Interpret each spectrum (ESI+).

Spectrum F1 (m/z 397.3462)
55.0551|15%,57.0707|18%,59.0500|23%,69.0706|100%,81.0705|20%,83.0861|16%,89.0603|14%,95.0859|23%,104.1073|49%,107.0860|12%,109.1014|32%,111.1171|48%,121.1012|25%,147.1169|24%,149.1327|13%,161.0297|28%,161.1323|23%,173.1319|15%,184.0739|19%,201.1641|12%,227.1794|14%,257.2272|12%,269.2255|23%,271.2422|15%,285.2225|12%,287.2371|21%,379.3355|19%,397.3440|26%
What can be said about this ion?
The ion is C28H45O+. Likely class: Steroids and steroid derivatives. Confidence 1.00. Eluted at 1346 s.
Peaks:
  397.3440: C28H45O+ (precursor)
  379.3355: C28H43+ (loss of H2O)
  287.2371: C20H31O+
  285.2225: C20H29O+
  271.2422: C20H31+
  257.2272: C19H29+
  227.1794: C17H23+
  201.1641: C15H21+
  161.1323: C12H17+
  149.1327: C11H17+
  147.1169: C11H15+
  121.1012: C9H13+
  111.1171: C8H15+
  109.1014: C8H13+
  107.0860: C8H11+
  95.0859: C7H11+
  83.0861: C6H11+
  81.0705: C6H9+
  69.0706: C5H9+
  59.0500: C3H7O+
  57.0707: C4H9+
  55.0551: C4H7+

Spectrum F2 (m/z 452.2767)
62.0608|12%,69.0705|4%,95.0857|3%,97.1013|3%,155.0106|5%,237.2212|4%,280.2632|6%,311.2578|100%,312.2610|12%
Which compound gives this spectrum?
Level 3: LPE 16:1 | C21H42NO7P | [M+H]+. Eluted at 1342 s.
Peaks:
  311.2578: C19H35O3+
  280.2632: C18H34NO+
  237.2212: C16H29O+
  155.0106: C3H8O5P+
  62.0608: C2H8NO+

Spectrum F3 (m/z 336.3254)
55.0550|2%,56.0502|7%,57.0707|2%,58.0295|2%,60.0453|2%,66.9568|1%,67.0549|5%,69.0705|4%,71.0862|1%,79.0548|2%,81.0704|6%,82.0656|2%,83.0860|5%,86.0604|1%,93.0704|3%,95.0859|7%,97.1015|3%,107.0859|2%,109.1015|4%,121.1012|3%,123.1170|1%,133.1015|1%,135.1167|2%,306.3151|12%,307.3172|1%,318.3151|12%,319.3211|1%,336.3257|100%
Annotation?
The ion is C22H42NO+. Confidence 0.99. Eluted at 1327 s.
Peaks:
  336.3257: C22H42NO+ (precursor)
  318.3151: C22H40N+ (loss of H2O)
  306.3151: C21H40N+ (loss of CH2O)
  135.1167: C10H15+
  133.1015: C10H13+
  123.1170: C9H15+
  121.1012: C9H13+
  109.1015: C8H13+
  107.0859: C8H11+
  97.1015: C7H13+
  95.0859: C7H11+
  93.0704: C7H9+
  86.0604: C4H8NO+
  83.0860: C6H11+
  82.0656: C5H8N+
  81.0704: C6H9+
  79.0548: C6H7+
  71.0862: C5H11+
  69.0705: C5H9+
  67.0549: C5H7+
  60.0453: C2H6NO+
  58.0295: C2H4NO+
  57.0707: C4H9+
  56.0502: C3H6N+
  55.0550: C4H7+

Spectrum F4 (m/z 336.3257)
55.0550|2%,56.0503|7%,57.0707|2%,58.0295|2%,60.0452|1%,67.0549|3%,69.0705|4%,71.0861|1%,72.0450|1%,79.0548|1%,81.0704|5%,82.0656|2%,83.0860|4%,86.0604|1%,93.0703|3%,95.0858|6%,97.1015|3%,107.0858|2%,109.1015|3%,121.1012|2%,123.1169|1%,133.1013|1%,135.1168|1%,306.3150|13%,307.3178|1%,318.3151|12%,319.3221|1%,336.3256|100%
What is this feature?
The ion is C22H42NO+. Confidence 0.99. Eluted at 1338 s.
Peaks:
  336.3256: C22H42NO+ (precursor)
  318.3151: C22H40N+ (loss of H2O)
  306.3150: C21H40N+ (loss of CH2O)
  135.1168: C10H15+
  133.1013: C10H13+
  123.1169: C9H15+
  121.1012: C9H13+
  109.1015: C8H13+
  107.0858: C8H11+
  97.1015: C7H13+
  95.0858: C7H11+
  93.0703: C7H9+
  86.0604: C4H8NO+
  83.0860: C6H11+
  82.0656: C5H8N+
  81.0704: C6H9+
  79.0548: C6H7+
  72.0450: C3H6NO+
  71.0861: C5H11+
  69.0705: C5H9+
  67.0549: C5H7+
  60.0452: C2H6NO+
  58.0295: C2H4NO+
  57.0707: C4H9+
  56.0503: C3H6N+
  55.0550: C4H7+

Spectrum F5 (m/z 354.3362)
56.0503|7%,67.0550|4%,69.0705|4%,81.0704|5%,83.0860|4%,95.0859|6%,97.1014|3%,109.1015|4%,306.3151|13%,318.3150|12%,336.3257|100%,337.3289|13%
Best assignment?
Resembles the [M+H]+ spectrum of SPB 17:1;O2 (m/z 286.2741); the precursor differs by +C5H8. Likely C22H43NO2, observed as [M+H]+. The formula is firmer than the structure. Eluted at 1339 s.
Peaks:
  336.3257: C22H42NO+ (loss of H2O)
  306.3151: C21H40N+ (loss of CH4O2)
  109.1015: C8H13+
  97.1014: C7H13+
  95.0859: C7H11+
  83.0860: C6H11+
  81.0704: C6H9+
  69.0705: C5H9+
  67.0550: C5H7+
  56.0503: C3H6N+

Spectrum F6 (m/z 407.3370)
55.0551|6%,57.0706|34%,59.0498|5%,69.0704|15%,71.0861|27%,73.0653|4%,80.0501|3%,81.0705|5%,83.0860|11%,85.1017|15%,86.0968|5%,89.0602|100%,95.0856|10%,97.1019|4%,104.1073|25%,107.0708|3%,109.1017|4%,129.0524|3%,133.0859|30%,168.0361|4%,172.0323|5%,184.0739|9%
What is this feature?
C22H47O6+; most likely C22H46O6 as [M+H]+. No structure assigned. Likely class: Organooxygen compounds. Confidence 0.93. Eluted at 1330 s.
Chance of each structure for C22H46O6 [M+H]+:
  Laureth-5, CCCCCCCCCCCCOCCOCCOCCOCCOCCO, p=0.30
  CCCCCCCCC(C)CCOCCOCCOCCOCCOCCO, p=0.04
  not listed, p=0.66
Peaks:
  97.1019: C7H13+
  95.0856: C7H11+
  85.1017: C6H13+
  83.0860: C6H11+
  81.0705: C6H9+
  71.0861: C5H11+
  69.0704: C5H9+
  59.0498: C3H7O+
  57.0706: C4H9+
  55.0551: C4H7+

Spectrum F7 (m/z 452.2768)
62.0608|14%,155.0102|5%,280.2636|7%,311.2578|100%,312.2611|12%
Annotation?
LPE 16:1, C21H42NO7P, [M+H]+; lysophosphatidylethanolamine by its class-specific fragments. Eluted at 1326 s.
Peaks:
  311.2578: C19H35O3+
  280.2636: C18H34NO+
  155.0102: C3H8O5P+
  62.0608: C2H8NO+

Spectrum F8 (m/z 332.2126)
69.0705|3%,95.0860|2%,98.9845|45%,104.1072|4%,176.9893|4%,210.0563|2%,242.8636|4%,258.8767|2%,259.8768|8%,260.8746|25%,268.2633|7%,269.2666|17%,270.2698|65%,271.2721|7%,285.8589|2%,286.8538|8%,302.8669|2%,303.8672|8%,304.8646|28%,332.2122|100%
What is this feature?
No annotation. Eluted at 1338 s.

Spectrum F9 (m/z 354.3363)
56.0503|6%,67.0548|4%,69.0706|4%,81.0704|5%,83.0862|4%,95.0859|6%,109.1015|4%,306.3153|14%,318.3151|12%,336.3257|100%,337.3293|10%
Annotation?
Level 3: related to SPB 17:1;O2, with +C5H8 (+68.0626 Da). That gives C22H43NO2 ([M+H]+). The link is tentative. Eluted at 1322 s.
Peaks:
  336.3257: C22H42NO+ (loss of H2O)
  318.3151: C22H40N+ (loss of 2 H2O)
  306.3153: C21H40N+ (loss of CH4O2)
  109.1015: C8H13+
  95.0859: C7H11+
  83.0862: C6H11+
  81.0704: C6H9+
  69.0706: C5H9+
  67.0548: C5H7+
  56.0503: C3H6N+

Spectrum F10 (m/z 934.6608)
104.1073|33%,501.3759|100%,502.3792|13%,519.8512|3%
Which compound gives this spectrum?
Not annotated. Eluted at 1336 s.

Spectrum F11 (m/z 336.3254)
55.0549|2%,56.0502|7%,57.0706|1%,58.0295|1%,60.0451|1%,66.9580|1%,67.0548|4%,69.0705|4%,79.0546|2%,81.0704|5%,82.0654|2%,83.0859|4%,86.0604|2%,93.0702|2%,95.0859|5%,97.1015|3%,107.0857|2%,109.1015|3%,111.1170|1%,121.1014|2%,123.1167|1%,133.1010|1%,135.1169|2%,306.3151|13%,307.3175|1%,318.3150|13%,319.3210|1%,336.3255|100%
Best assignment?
The ion is C22H42NO+. Confidence 0.99. Eluted at 1343 s.
Peaks:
  336.3255: C22H42NO+ (precursor)
  318.3150: C22H40N+ (loss of H2O)
  306.3151: C21H40N+ (loss of CH2O)
  135.1169: C10H15+
  133.1010: C10H13+
  123.1167: C9H15+
  121.1014: C9H13+
  111.1170: C8H15+
  109.1015: C8H13+
  107.0857: C8H11+
  97.1015: C7H13+
  95.0859: C7H11+
  93.0702: C7H9+
  86.0604: C4H8NO+
  83.0859: C6H11+
  82.0654: C5H8N+
  81.0704: C6H9+
  79.0546: C6H7+
  69.0705: C5H9+
  67.0548: C5H7+
  60.0451: C2H6NO+
  58.0295: C2H4NO+
  57.0706: C4H9+
  56.0502: C3H6N+
  55.0549: C4H7+

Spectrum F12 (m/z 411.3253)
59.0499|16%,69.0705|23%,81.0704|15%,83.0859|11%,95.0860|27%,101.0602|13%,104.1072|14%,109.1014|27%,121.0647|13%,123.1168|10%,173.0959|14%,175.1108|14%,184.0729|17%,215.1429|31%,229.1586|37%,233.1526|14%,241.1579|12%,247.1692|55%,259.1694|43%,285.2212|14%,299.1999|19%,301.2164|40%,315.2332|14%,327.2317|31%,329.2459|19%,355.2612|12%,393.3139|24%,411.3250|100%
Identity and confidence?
Formula only (level 4): ion C28H43O2+; adduct uncertain. Eluted at 1341 s.
Peaks:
  411.3250: C28H43O2+ (precursor)
  327.2317: C22H31O2+ (loss of C6H12)
  315.2332: C21H31O2+ (loss of C7H12)
  301.2164: C20H29O2+
  285.2212: C20H29O+
  259.1694: C17H23O2+
  247.1692: C16H23O2+
  229.1586: C16H21O+
  215.1429: C15H19O+
  173.0959: C12H13O+
  123.1168: C9H15+
  121.0647: C8H9O+
  109.1014: C8H13+
  101.0602: C5H9O2+
  95.0860: C7H11+
  83.0859: C6H11+
  81.0704: C6H9+
  69.0705: C5H9+
  59.0499: C3H7O+

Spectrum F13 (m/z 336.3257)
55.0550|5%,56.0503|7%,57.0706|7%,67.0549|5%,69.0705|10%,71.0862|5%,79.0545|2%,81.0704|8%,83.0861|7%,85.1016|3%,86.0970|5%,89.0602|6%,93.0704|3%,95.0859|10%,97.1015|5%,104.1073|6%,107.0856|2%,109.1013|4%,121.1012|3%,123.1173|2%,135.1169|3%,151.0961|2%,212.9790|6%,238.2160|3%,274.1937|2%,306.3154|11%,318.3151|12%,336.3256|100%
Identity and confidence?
The ion is C22H42NO+. Confidence 0.99. Eluted at 1321 s.
Peaks:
  336.3256: C22H42NO+ (precursor)
  318.3151: C22H40N+ (loss of H2O)
  306.3154: C21H40N+ (loss of CH2O)
  135.1169: C10H15+
  123.1173: C9H15+
  121.1012: C9H13+
  109.1013: C8H13+
  107.0856: C8H11+
  104.1073: C5H14NO+
  97.1015: C7H13+
  95.0859: C7H11+
  93.0704: C7H9+
  86.0970: C5H12N+
  85.1016: C6H13+
  83.0861: C6H11+
  81.0704: C6H9+
  79.0545: C6H7+
  71.0862: C5H11+
  69.0705: C5H9+
  67.0549: C5H7+
  57.0706: C4H9+
  56.0503: C3H6N+
  55.0550: C4H7+

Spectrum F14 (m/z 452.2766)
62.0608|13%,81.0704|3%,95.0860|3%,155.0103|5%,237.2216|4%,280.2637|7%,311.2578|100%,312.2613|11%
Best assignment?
[M+H]+ of LPE 16:1, C21H42NO7P (rule-based lipid annotation). The chain is known only by its carbons and double bonds. Eluted at 1337 s.
Peaks:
  311.2578: C19H35O3+
  280.2637: C18H34NO+
  237.2216: C16H29O+
  155.0103: C3H8O5P+
  62.0608: C2H8NO+

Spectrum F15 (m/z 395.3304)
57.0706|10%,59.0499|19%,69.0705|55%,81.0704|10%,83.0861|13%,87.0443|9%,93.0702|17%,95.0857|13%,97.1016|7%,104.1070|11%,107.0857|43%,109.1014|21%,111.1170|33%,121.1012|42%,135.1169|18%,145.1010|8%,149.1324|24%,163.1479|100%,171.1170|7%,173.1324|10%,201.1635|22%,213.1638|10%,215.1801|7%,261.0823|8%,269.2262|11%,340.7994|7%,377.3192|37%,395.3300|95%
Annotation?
The ion is C28H43O+. Confidence 0.95. Eluted at 1340 s.
Peaks:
  395.3300: C28H43O+ (precursor)
  269.2262: C20H29+
  215.1801: C16H23+
  213.1638: C16H21+
  201.1635: C15H21+
  173.1324: C13H17+
  171.1170: C13H15+
  163.1479: C12H19+
  149.1324: C11H17+
  145.1010: C11H13+
  135.1169: C10H15+
  121.1012: C9H13+
  111.1170: C8H15+
  109.1014: C8H13+
  107.0857: C8H11+
  97.1016: C7H13+
  95.0857: C7H11+
  93.0702: C7H9+
  83.0861: C6H11+
  81.0704: C6H9+
  69.0705: C5H9+
  59.0499: C3H7O+
  57.0706: C4H9+

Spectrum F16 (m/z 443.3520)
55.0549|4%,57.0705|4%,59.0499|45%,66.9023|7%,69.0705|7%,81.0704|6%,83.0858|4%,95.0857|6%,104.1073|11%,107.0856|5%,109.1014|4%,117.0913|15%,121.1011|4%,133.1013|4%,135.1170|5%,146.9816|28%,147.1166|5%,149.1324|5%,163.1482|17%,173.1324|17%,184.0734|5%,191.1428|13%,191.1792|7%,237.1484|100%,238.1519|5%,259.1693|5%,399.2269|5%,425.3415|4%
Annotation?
The ion is C29H47O3+. Confidence 0.99. Eluted at 1331 s.
Peaks:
  425.3415: C29H45O2+ (loss of H2O)
  259.1693: C17H23O2+
  237.1484: C14H21O3+
  191.1792: C14H23+
  191.1428: C13H19O+
  173.1324: C13H17+
  163.1482: C12H19+
  149.1324: C11H17+
  147.1166: C11H15+
  135.1170: C10H15+
  121.1011: C9H13+
  117.0913: C6H13O2+
  109.1014: C8H13+
  107.0856: C8H11+
  95.0857: C7H11+
  81.0704: C6H9+
  69.0705: C5H9+
  59.0499: C3H7O+

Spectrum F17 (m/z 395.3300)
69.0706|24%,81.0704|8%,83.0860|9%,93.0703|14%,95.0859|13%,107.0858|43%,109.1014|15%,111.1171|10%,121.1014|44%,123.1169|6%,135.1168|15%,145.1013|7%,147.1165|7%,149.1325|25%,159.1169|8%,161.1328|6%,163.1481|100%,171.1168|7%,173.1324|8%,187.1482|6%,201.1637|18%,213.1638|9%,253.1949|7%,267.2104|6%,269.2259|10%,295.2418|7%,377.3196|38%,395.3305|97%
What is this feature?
The ion is C28H43O+. Confidence 0.95. Eluted at 1334 s.
Peaks:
  395.3305: C28H43O+ (precursor)
  377.3196: C28H41+ (loss of H2O)
  295.2418: C22H31+
  267.2104: C20H27+
  253.1949: C19H25+
  213.1638: C16H21+
  201.1637: C15H21+
  187.1482: C14H19+
  173.1324: C13H17+
  171.1168: C13H15+
  163.1481: C12H19+
  161.1328: C12H17+
  159.1169: C12H15+
  149.1325: C11H17+
  147.1165: C11H15+
  145.1013: C11H13+
  135.1168: C10H15+
  123.1169: C9H15+
  121.1014: C9H13+
  111.1171: C8H15+
  109.1014: C8H13+
  107.0858: C8H11+
  95.0859: C7H11+
  93.0703: C7H9+
  83.0860: C6H11+
  81.0704: C6H9+
  69.0706: C5H9+

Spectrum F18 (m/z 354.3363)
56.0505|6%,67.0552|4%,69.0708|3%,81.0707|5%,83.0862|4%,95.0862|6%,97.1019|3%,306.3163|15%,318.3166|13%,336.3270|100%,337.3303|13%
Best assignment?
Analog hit: SPB 17:1;O2 | [M+H]+ | delta +68.0626 | +C5H8. Formula C22H43NO2, [M+H]+. Treat the relationship as a lead only. Eluted at 1344 s.
Peaks:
  336.3270: C22H42NO+ (loss of H2O)
  318.3166: C22H40N+ (loss of 2 H2O)
  306.3163: C21H40N+ (loss of CH4O2)
  97.1019: C7H13+
  95.0862: C7H11+
  83.0862: C6H11+
  81.0707: C6H9+
  69.0708: C5H9+
  67.0552: C5H7+
  56.0505: C3H6N+

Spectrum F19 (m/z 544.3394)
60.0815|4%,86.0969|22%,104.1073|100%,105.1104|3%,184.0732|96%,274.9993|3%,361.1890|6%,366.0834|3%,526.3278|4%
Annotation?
Level 3: LPC 20:4 | C28H50NO7P | [M+H]+. The chain is known only by its carbons and double bonds. Eluted at 1340 s.
Peaks:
  184.0732: C5H15NO4P+
  104.1073: C5H14NO+
  86.0969: C5H12N+

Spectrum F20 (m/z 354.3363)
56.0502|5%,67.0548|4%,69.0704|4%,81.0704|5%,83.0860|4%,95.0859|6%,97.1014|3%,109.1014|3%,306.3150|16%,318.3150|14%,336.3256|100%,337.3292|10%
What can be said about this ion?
C22H44NO2+; most likely C22H43NO2 as [M+H]+. No structure assigned. Confidence 0.97. Eluted at 1328 s.
Peaks:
  336.3256: C22H42NO+ (loss of H2O)
  95.0859: C7H11+
  83.0860: C6H11+
  81.0704: C6H9+
  67.0548: C5H7+
  56.0502: C3H6N+

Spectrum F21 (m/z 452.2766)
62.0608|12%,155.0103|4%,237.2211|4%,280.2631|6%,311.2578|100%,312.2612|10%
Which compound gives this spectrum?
Lipid: LPE 16:1 (C21H42NO7P, [M+H]+). Eluted at 1331 s.
Peaks:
  311.2578: C19H35O3+
  280.2631: C18H34NO+
  62.0608: C2H8NO+

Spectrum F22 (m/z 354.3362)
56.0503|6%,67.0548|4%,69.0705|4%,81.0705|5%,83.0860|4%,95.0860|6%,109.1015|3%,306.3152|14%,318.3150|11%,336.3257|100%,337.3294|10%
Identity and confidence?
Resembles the [M+H]+ spectrum of SPB 17:1;O2 (m/z 286.2741); the precursor differs by +C5H8. That gives C22H43NO2 ([M+H]+). The formula is firmer than the structure. Eluted at 1333 s.
Peaks:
  336.3257: C22H42NO+ (loss of H2O)
  318.3150: C22H40N+ (loss of 2 H2O)
  306.3152: C21H40N+ (loss of CH4O2)
  109.1015: C8H13+
  95.0860: C7H11+
  83.0860: C6H11+
  81.0705: C6H9+
  69.0705: C5H9+
  67.0548: C5H7+
  56.0503: C3H6N+

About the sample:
Organism or sample type: Bathymodiolus azoricus
Mass spectrometer: Q Exactive
Preparation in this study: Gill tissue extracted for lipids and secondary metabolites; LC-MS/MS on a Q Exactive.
Material: gill tissue
Dataset: Bathymodiolus comp
MassIVE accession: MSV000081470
